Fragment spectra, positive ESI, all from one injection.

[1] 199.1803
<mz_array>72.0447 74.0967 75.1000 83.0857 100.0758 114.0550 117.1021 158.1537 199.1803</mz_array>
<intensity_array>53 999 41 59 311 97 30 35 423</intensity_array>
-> Ion C11H23N2O+, likely [M+H]+ of C11H22N2O; structure open. Likely class: Organic carbonic acids and derivatives. Estimated probability 0.95. RT = 1620 s.
Peaks: 72.0447: C3H6NO+; 74.0967: C4H12N+; 83.0857: C6H11+; 100.0758: C5H10NO+ loss of C6H13N; 199.1803: precursor
Chance of each structure for C11H22N2O [M+H]+: 20% 3-cyclohexyl-1,1-diethylurea, CCN(CC)C(=O)NC1CCCCC1; 80% none of these

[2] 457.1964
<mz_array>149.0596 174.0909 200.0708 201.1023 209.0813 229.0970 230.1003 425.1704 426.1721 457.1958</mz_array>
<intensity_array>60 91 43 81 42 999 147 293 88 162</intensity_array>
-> Ion C24H29N2O7+, likely [M+H]+ of C24H28N2O7; structure open. Likely class: Indoles and derivatives. Estimated probability 0.93. RT = 1620 s.
Peaks: 149.0596: C9H9O2+; 174.0909: C11H12NO+; 200.0708: C12H10NO2+; 201.1023: C12H13N2O+; 209.0813: C11H13O4+; 229.0970: C13H13N2O2+; 425.1704: C23H25N2O6+ loss of CH4O; 457.1958: precursor

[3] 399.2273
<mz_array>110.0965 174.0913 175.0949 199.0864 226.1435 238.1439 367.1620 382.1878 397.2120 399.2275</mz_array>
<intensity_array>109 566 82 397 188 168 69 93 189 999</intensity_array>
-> Level 3: C23H30N2O4 | [M+H]+ | Mitragynine or isomer | CCC1CN2CCc3c([nH]c4cccc(OC)c34)C2CC1C(=COC)C(=O)OC. Class: Alkaloids and derivatives / Corynanthean-type alkaloids. RT = 1621 s.
Peaks: 110.0965: C7H12N+; 174.0913: C11H12NO+; 226.1435: C12H20NO3+; 238.1439: C13H20NO3+; 399.2275: precursor

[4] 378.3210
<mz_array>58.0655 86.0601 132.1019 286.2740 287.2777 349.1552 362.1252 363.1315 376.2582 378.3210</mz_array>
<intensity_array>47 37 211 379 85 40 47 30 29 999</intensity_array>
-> Composition C20H44NO5+; not identified further. Estimated probability 0.97. RT = 1622 s.
Peaks: 58.0655: C3H8N+; 86.0601: C4H8NO+; 132.1019: C6H14NO2+; 286.2740: C17H36NO2+ loss of C3H8O3; 378.3210: precursor
Chance of each structure for C20H44NO5 [M]+: 20% CCCCCCCCCCCC[N+](CCO)(CC(O)CO)CC(O)CO (in silico); 80% none of these

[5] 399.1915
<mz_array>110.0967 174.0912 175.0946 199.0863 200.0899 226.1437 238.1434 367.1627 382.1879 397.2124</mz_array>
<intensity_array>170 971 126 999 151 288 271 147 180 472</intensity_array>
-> Ion C22H27N2O5+, likely [M+H]+ of C22H26N2O5; structure open. Estimated probability 0.96. RT = 1623 s.
Peaks: 110.0967: C7H12N+; 174.0912: C11H12NO+; 199.0863: C12H11N2O+; 226.1437: C12H20NO3+; 238.1434: C13H20NO3+; 382.1879: C22H26N2O4+•

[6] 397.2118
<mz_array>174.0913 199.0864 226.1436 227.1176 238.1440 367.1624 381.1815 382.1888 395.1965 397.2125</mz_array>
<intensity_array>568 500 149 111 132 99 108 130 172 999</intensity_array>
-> Ion C23H29N2O4+, likely [M+H]+ of C23H28N2O4; structure open. Estimated probability 0.92. RT = 1624 s.
Peaks: 174.0913: C11H12NO+; 199.0864: C12H11N2O+; 226.1436: C12H20NO3+; 227.1176: C14H15N2O+; 238.1440: C13H20NO3+; 381.1815: C22H25N2O4+ loss of CH4; 382.1888: C22H26N2O4+•; 397.2125: precursor
Chance of each structure for C23H28N2O4 [M+H]+: 45% Paynantheine, C=CC1CN2CCc3c([nH]c4cccc(OC)c34)C2CC1C(=COC)C(=O)OC; 55% none of these

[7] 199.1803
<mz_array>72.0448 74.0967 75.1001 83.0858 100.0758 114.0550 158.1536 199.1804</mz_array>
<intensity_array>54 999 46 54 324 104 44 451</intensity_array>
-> Ion C11H23N2O+, likely [M+H]+ of C11H22N2O; structure open. Likely class: Organic carbonic acids and derivatives. Estimated probability 0.95. RT = 1624 s.
Peaks: 72.0448: C3H6NO+; 74.0967: C4H12N+; 83.0858: C6H11+; 100.0758: C5H10NO+ loss of C6H13N; 158.1536: C9H20NO+ loss of C2H3N; 199.1804: precursor
Chance of each structure for C11H22N2O [M+H]+: 20% 3-cyclohexyl-1,1-diethylurea, CCN(CC)C(=O)NC1CCCCC1; 80% none of these

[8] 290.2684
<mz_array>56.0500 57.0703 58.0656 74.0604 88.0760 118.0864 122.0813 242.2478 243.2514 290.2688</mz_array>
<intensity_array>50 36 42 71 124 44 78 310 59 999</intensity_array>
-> Composition C16H36NO3+; not identified further. Likely class: Organonitrogen compounds. Estimated probability 0.99. RT = 1625 s.
Peaks: 56.0500: C3H6N+; 57.0703: C4H9+; 58.0656: C3H8N+; 74.0604: C3H8NO+; 88.0760: C4H10NO+; 118.0864: C5H12NO2+; 122.0813: C4H12NO3+; 242.2478: C15H32NO+ loss of CH4O2; 290.2688: precursor

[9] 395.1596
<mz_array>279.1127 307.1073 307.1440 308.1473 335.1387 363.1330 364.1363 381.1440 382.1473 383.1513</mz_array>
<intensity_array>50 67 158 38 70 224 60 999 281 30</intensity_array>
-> Ion C22H23N2O5+, likely [M+H]+ of C22H22N2O5; structure open. Estimated probability 0.94. RT = 1627 s.
Peaks: 279.1127: C17H15N2O2+; 307.1073: C18H15N2O3+ loss of C4H8O2; 307.1440: C19H19N2O2+ loss of C3H4O3; 335.1387: C20H19N2O3+ loss of C2H4O2; 363.1330: C21H19N2O4+ loss of CH4O; 381.1440: C21H21N2O5+ loss of CH2

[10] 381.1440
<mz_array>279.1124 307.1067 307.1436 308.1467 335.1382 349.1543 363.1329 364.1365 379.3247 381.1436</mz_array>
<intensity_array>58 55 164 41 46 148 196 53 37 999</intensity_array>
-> Ion C21H21N2O5+, likely [M+H]+ of C21H20N2O5; structure open. Estimated probability 0.96. RT = 1627 s.
Peaks: 279.1124: C17H15N2O2+; 307.1067: C18H15N2O3+ loss of C3H6O2; 307.1436: C19H19N2O2+ loss of C2H2O3; 335.1382: C20H19N2O3+ loss of CH2O2; 363.1329: C21H19N2O4+ loss of H2O; 381.1436: precursor

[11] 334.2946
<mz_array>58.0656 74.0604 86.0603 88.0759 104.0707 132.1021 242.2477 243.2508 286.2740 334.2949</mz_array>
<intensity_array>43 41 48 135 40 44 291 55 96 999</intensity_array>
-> Composition C18H40NO4+; not identified further. Likely class: Organonitrogen compounds. Estimated probability 0.99. RT = 1627 s.
Peaks: 58.0656: C3H8N+; 74.0604: C3H8NO+; 86.0603: C4H8NO+; 88.0759: C4H10NO+; 104.0707: C4H10NO2+; 132.1021: C6H14NO2+; 242.2477: C15H32NO+ loss of C3H8O3; 286.2740: C17H36NO2+ loss of CH4O2; 334.2949: precursor

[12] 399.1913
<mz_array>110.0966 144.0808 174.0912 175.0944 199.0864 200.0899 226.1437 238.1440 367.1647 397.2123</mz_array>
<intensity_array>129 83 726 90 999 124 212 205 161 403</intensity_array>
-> Ion C22H27N2O5+, likely [M+H]+ of C22H26N2O5; structure open. Estimated probability 0.96. RT = 1628 s.
Peaks: 110.0966: C7H12N+; 144.0808: C10H10N+; 174.0912: C11H12NO+; 199.0864: C12H11N2O+; 226.1437: C12H20NO3+; 238.1440: C13H20NO3+; 367.1647: C21H23N2O4+ loss of CH4O

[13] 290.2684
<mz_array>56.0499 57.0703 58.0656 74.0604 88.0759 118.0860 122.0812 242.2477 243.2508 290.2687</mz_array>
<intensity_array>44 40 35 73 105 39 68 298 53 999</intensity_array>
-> Ion C16H36NO3+, likely [M+H]+ of C16H35NO3; structure open. Likely class: Organonitrogen compounds. Estimated probability 0.90. RT = 1628 s.
Peaks: 56.0499: C3H6N+; 57.0703: C4H9+; 58.0656: C3H8N+; 74.0604: C3H8NO+; 88.0759: C4H10NO+; 118.0860: C5H12NO2+; 122.0812: C4H12NO3+; 242.2477: C15H32NO+ loss of CH4O2; 290.2687: precursor
Chance of each structure for C16H35NO3 [M+H]+: 49% N,N-bis(2-hydroxyethyl)dodecan-1-amine oxide, CCCCCCCCCCCC[N+]([O-])(CCO)CCO; 51% none of these

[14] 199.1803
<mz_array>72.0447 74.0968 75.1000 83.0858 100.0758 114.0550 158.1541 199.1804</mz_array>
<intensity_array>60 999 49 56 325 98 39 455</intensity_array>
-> Ion C11H23N2O+, likely [M+H]+ of C11H22N2O; structure open. Likely class: Organic carbonic acids and derivatives. Estimated probability 0.95. RT = 1630 s.
Peaks: 72.0447: C3H6NO+; 74.0968: C4H12N+; 83.0858: C6H11+; 100.0758: C5H10NO+ loss of C6H13N; 199.1804: precursor
Chance of each structure for C11H22N2O [M+H]+: 20% 3-cyclohexyl-1,1-diethylurea, CCN(CC)C(=O)NC1CCCCC1; 80% none of these

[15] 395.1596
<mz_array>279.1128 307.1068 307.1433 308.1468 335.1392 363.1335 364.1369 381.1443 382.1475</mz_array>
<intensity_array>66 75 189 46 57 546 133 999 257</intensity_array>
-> Ion C22H23N2O5+, likely [M+H]+ of C22H22N2O5; structure open. Estimated probability 0.93. RT = 1631 s.
Peaks: 279.1128: C17H15N2O2+; 307.1068: C18H15N2O3+ loss of C4H8O2; 307.1433: C19H19N2O2+ loss of C3H4O3; 335.1392: C20H19N2O3+ loss of C2H4O2; 363.1335: C21H19N2O4+ loss of CH4O; 381.1443: C21H21N2O5+ loss of CH2

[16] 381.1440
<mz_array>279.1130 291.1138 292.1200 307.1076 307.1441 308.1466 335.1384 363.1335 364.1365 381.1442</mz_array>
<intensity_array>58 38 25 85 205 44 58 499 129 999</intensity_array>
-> Composition C21H21N2O5+; not identified further. Estimated probability 0.98. Co-elutes with scan 15, which gives this ion as a fragment: possibly formed in the source. RT = 1631 s.
Peaks: 279.1130: C17H15N2O2+; 291.1138: C18H15N2O2+ loss of C3H6O3; 307.1076: C18H15N2O3+ loss of C3H6O2; 307.1441: C19H19N2O2+ loss of C2H2O3; 335.1384: C20H19N2O3+ loss of CH2O2; 363.1335: C21H19N2O4+ loss of H2O; 381.1442: precursor

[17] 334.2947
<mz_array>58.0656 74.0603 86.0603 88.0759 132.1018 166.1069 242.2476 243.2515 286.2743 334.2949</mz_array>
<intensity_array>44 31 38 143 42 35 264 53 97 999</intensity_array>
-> Composition C18H40NO4+; not identified further. Likely class: Organonitrogen compounds. Estimated probability 0.99. RT = 1631 s.
Peaks: 58.0656: C3H8N+; 74.0603: C3H8NO+; 86.0603: C4H8NO+; 88.0759: C4H10NO+; 132.1018: C6H14NO2+; 166.1069: C6H16NO4+; 242.2476: C15H32NO+ loss of C3H8O3; 286.2743: C17H36NO2+ loss of CH4O2; 334.2949: precursor

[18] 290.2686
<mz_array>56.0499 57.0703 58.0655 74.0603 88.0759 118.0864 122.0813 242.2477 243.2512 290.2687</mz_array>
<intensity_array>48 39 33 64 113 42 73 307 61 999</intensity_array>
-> Composition C16H36NO3+; not identified further. Likely class: Organonitrogen compounds. Estimated probability 0.99. RT = 1631 s.
Peaks: 56.0499: C3H6N+; 57.0703: C4H9+; 58.0655: C3H8N+; 74.0603: C3H8NO+; 88.0759: C4H10NO+; 118.0864: C5H12NO2+; 122.0813: C4H12NO3+; 242.2477: C15H32NO+ loss of CH4O2; 290.2687: precursor

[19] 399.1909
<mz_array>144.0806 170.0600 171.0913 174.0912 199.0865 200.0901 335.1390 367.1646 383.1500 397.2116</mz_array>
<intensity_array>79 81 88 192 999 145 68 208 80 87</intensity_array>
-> Ion C22H27N2O5+, likely [M+H]+ of C22H26N2O5; structure open. Estimated probability 0.95. RT = 1632 s.
Peaks: 144.0806: C10H10N+; 170.0600: C11H8NO+; 171.0913: C11H11N2+; 174.0912: C11H12NO+; 199.0865: C12H11N2O+; 335.1390: C20H19N2O3+ loss of C2H8O2; 367.1646: C21H23N2O4+ loss of CH4O

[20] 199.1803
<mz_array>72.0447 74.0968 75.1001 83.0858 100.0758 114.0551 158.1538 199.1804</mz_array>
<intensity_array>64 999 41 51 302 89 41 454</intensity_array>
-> Ion C11H23N2O+, likely [M+H]+ of C11H22N2O; structure open. Likely class: Organic carbonic acids and derivatives. Estimated probability 0.95. RT = 1634 s.
Peaks: 72.0447: C3H6NO+; 74.0968: C4H12N+; 83.0858: C6H11+; 100.0758: C5H10NO+ loss of C6H13N; 158.1538: C9H20NO+ loss of C2H3N; 199.1804: precursor
Chance of each structure for C11H22N2O [M+H]+: 20% 3-cyclohexyl-1,1-diethylurea, CCN(CC)C(=O)NC1CCCCC1; 80% none of these

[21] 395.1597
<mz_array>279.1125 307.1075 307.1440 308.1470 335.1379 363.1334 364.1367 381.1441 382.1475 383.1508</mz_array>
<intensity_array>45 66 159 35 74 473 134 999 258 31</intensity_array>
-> Ion C22H23N2O5+, likely [M+H]+ of C22H22N2O5; structure open. Estimated probability 0.93. RT = 1635 s.
Peaks: 279.1125: C17H15N2O2+; 307.1075: C18H15N2O3+ loss of C4H8O2; 307.1440: C19H19N2O2+ loss of C3H4O3; 335.1379: C20H19N2O3+ loss of C2H4O2; 363.1334: C21H19N2O4+ loss of CH4O; 381.1441: C21H21N2O5+ loss of CH2

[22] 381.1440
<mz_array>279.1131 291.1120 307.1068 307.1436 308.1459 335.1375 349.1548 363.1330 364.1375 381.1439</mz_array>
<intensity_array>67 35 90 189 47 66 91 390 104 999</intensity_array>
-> Ion C21H21N2O5+, likely [M+H]+ of C21H20N2O5; structure open. Estimated probability 0.96. RT = 1635 s.
Peaks: 279.1131: C17H15N2O2+; 291.1120: C18H15N2O2+ loss of C3H6O3; 307.1068: C18H15N2O3+ loss of C3H6O2; 307.1436: C19H19N2O2+ loss of C2H2O3; 335.1375: C20H19N2O3+ loss of CH2O2; 363.1330: C21H19N2O4+ loss of H2O; 381.1439: precursor

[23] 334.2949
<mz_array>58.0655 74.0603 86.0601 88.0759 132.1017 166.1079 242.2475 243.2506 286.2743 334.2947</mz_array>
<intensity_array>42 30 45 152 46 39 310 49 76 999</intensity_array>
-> Ion C18H40NO4+, likely [M+H]+ of C18H39NO4; structure open. Likely class: Organonitrogen compounds. Estimated probability 0.93. RT = 1635 s.
Peaks: 58.0655: C3H8N+; 74.0603: C3H8NO+; 86.0601: C4H8NO+; 88.0759: C4H10NO+; 132.1017: C6H14NO2+; 166.1079: C6H16NO4+; 242.2475: C15H32NO+ loss of C3H8O3; 286.2743: C17H36NO2+ loss of CH4O2; 334.2947: precursor
Chance of each structure for C18H39NO4 [M+H]+: 12% CCCCCCCCCCCC[N+]([O-])(CCO)CCOCCO (in silico); 11% 3-[2,3-dihydroxypropyl(dodecyl)amino]propane-1,2-diol, CCCCCCCCCCCCN(CC(O)CO)CC(O)CO; 77% none of these

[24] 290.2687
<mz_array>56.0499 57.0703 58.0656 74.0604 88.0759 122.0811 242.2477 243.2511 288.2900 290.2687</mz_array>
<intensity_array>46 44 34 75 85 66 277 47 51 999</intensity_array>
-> Ion C16H36NO3+, likely [M+H]+ of C16H35NO3; structure open. Likely class: Organonitrogen compounds. Estimated probability 0.90. RT = 1635 s.
Peaks: 56.0499: C3H6N+; 57.0703: C4H9+; 58.0656: C3H8N+; 74.0604: C3H8NO+; 88.0759: C4H10NO+; 122.0811: C4H12NO3+; 242.2477: C15H32NO+ loss of CH4O2; 290.2687: precursor
Chance of each structure for C16H35NO3 [M+H]+: 49% N,N-bis(2-hydroxyethyl)dodecan-1-amine oxide, CCCCCCCCCCCC[N+]([O-])(CCO)CCO; 51% none of these

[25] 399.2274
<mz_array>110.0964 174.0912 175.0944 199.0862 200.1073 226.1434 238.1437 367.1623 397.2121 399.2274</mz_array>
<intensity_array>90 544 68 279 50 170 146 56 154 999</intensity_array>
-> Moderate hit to Mitragynine, CCC1CN2CCc3c([nH]c4cccc(OC)c34)C2CC1C(=COC)C(=O)OC; C23H30N2O4 as [M+H]+. The formula is firmer than the structure. Compound class: Alkaloids and derivatives > Corynanthean-type alkaloids. RT = 1637 s.
Peaks: 110.0964: C7H12N+; 174.0912: C11H12NO+; 200.1073: C13H14NO+; 226.1434: C12H20NO3+; 238.1437: C13H20NO3+; 399.2274: precursor

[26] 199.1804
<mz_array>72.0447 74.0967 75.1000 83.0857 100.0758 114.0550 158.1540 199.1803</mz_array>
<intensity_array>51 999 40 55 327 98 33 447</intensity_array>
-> Ion C11H23N2O+, likely [M+H]+ of C11H22N2O; structure open. Likely class: Organic carbonic acids and derivatives. Estimated probability 0.95. RT = 1638 s.
Peaks: 72.0447: C3H6NO+; 74.0967: C4H12N+; 83.0857: C6H11+; 100.0758: C5H10NO+ loss of C6H13N; 199.1803: precursor
Chance of each structure for C11H22N2O [M+H]+: 20% 3-cyclohexyl-1,1-diethylurea, CCN(CC)C(=O)NC1CCCCC1; 80% none of these

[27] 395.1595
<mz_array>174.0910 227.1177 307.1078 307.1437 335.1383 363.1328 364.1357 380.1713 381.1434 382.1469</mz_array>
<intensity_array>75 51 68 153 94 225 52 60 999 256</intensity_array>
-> Ion C22H23N2O5+, likely [M+H]+ of C22H22N2O5; structure open. Estimated probability 0.93. RT = 1639 s.
Peaks: 174.0910: C11H12NO+; 227.1177: C14H15N2O+; 307.1078: C18H15N2O3+ loss of C4H8O2; 307.1437: C19H19N2O2+ loss of C3H4O3; 335.1383: C20H19N2O3+ loss of C2H4O2; 363.1328: C21H19N2O4+ loss of CH4O; 381.1434: C21H21N2O5+ loss of CH2

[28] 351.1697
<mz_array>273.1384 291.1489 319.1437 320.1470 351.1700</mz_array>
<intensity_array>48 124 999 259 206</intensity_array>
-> Ion C21H23N2O3+, likely [M+H]+ of C21H22N2O3; structure open. Estimated probability 0.96. RT = 1640 s.
Peaks: 273.1384: C19H17N2+ loss of C2H6O3; 291.1489: C19H19N2O+ loss of C2H4O2; 319.1437: C20H19N2O2+ loss of CH4O; 351.1700: precursor

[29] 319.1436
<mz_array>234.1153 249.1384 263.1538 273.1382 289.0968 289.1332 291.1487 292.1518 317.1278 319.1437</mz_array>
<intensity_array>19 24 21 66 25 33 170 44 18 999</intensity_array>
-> Ion C20H19N2O2+, likely [M+H]+ of C20H18N2O2; structure open. Estimated probability 0.96. RT = 1641 s.
Peaks: 234.1153: C16H14N2+•; 249.1384: C17H17N2+ loss of C3H2O2; 263.1538: C18H19N2+ loss of C2O2; 273.1382: C19H17N2+ loss of CH2O2; 289.0968: C18H13N2O2+ loss of C2H6; 289.1332: C19H17N2O+ loss of CH2O; 291.1487: C19H19N2O+ loss of CO; 319.1437: precursor

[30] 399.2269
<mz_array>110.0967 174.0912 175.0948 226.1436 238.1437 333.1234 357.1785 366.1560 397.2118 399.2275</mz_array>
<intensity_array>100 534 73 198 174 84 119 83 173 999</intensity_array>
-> [M+H]+ of C23H30N2O4. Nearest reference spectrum Mitragynine, CCC1CN2CCc3c([nH]c4cccc(OC)c34)C2CC1C(=COC)C(=O)OC; the fit is partial, so an isomer is as likely. Class: Alkaloids and derivatives / Corynanthean-type alkaloids. RT = 1642 s.
Peaks: 110.0967: C7H12N+; 174.0912: C11H12NO+; 226.1436: C12H20NO3+; 238.1437: C13H20NO3+; 399.2275: precursor

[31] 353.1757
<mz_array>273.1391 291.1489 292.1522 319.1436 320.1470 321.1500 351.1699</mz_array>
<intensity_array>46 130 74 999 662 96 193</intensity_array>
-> No annotation. RT = 1643 s

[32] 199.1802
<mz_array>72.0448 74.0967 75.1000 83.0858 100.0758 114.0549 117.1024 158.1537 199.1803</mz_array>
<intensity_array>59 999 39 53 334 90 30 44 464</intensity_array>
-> Ion C11H23N2O+, likely [M+H]+ of C11H22N2O; structure open. Likely class: Organic carbonic acids and derivatives. Estimated probability 0.95. RT = 1644 s.
Peaks: 72.0448: C3H6NO+; 74.0967: C4H12N+; 83.0858: C6H11+; 100.0758: C5H10NO+ loss of C6H13N; 158.1537: C9H20NO+ loss of C2H3N; 199.1803: precursor
Chance of each structure for C11H22N2O [M+H]+: 20% 3-cyclohexyl-1,1-diethylurea, CCN(CC)C(=O)NC1CCCCC1; 80% none of these

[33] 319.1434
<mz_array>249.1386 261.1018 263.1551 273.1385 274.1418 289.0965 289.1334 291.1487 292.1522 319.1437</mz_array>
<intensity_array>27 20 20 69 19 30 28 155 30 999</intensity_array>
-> Ion C20H19N2O2+, likely [M+H]+ of C20H18N2O2; structure open. Estimated probability 0.96. RT = 1644 s.
Peaks: 249.1386: C17H17N2+ loss of C3H2O2; 261.1018: C17H13N2O+ loss of C3H6O; 263.1551: C18H19N2+ loss of C2O2; 273.1385: C19H17N2+ loss of CH2O2; 289.0965: C18H13N2O2+ loss of C2H6; 289.1334: C19H17N2O+ loss of CH2O; 291.1487: C19H19N2O+ loss of CO; 319.1437: precursor

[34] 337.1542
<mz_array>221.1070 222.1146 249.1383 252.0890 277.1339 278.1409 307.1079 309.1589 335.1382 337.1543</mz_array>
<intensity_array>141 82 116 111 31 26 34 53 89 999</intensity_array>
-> Composition C20H21N2O3+; not identified further. Estimated probability 1.00. RT = 1645 s.
Peaks: 221.1070: C15H13N2+; 222.1146: C15H14N2+•; 249.1383: C17H17N2+ loss of C3H4O3; 252.0890: C15H12N2O2+•; 277.1339: C18H17N2O+ loss of C2H4O2; 278.1409: C18H18N2O+•; 307.1079: C18H15N2O3+ loss of C2H6; 309.1589: C19H21N2O2+ loss of CO; 337.1543: precursor

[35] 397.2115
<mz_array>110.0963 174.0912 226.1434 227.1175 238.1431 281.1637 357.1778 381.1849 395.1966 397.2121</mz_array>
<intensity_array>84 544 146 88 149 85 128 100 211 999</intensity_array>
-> Ion C23H29N2O4+, likely [M+H]+ of C23H28N2O4; structure open. Estimated probability 0.93. RT = 1645 s.
Peaks: 110.0963: C7H12N+; 174.0912: C11H12NO+; 226.1434: C12H20NO3+; 227.1175: C14H15N2O+; 238.1431: C13H20NO3+; 281.1637: C18H21N2O+; 397.2121: precursor
Chance of each structure for C23H28N2O4 [M+H]+: 45% Paynantheine, C=CC1CN2CCc3c([nH]c4cccc(OC)c34)C2CC1C(=COC)C(=O)OC; 55% none of these

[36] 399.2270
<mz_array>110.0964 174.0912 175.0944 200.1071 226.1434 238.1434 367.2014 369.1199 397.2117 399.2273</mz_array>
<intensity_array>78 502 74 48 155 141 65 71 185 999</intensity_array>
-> [M+H]+ of C23H30N2O4. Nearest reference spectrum Mitragynine, CCC1CN2CCc3c([nH]c4cccc(OC)c34)C2CC1C(=COC)C(=O)OC; the fit is partial, so an isomer is as likely. (Corynanthean-type alkaloids). RT = 1646 s.
Peaks: 110.0964: C7H12N+; 174.0912: C11H12NO+; 200.1071: C13H14NO+; 226.1434: C12H20NO3+; 238.1434: C13H20NO3+; 367.2014: C22H27N2O3+ loss of CH4O; 399.2273: precursor

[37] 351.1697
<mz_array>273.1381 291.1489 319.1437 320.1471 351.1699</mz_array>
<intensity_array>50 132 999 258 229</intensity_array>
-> Ion C21H23N2O3+, likely [M+H]+ of C21H22N2O3; structure open. Estimated probability 0.96. RT = 1646 s.
Peaks: 273.1381: C19H17N2+ loss of C2H6O3; 291.1489: C19H19N2O+ loss of C2H4O2; 319.1437: C20H19N2O2+ loss of CH4O; 351.1699: precursor

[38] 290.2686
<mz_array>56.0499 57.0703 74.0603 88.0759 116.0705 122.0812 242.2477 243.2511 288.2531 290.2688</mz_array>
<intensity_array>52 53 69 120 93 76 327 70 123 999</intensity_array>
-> Composition C16H36NO3+; not identified further. Estimated probability 0.93. RT = 1647 s.
Peaks: 56.0499: C3H6N+; 57.0703: C4H9+; 74.0603: C3H8NO+; 88.0759: C4H10NO+; 116.0705: C5H10NO2+; 122.0812: C4H12NO3+; 242.2477: C15H32NO+ loss of CH4O2; 290.2688: precursor
Chance of each structure for C16H36NO3 [M]+: 30% dodecyl-hydroxy-bis(2-hydroxyethyl)azanium, CCCCCCCCCCCC[N+](O)(CCO)CCO; 70% none of these

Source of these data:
Species: Mitragyna speciosa
Mass spectrometer: Q Exactive Plus
This injection: strain: red vein; material: leaf; method: positive mode, Q Exactive Plus
Title: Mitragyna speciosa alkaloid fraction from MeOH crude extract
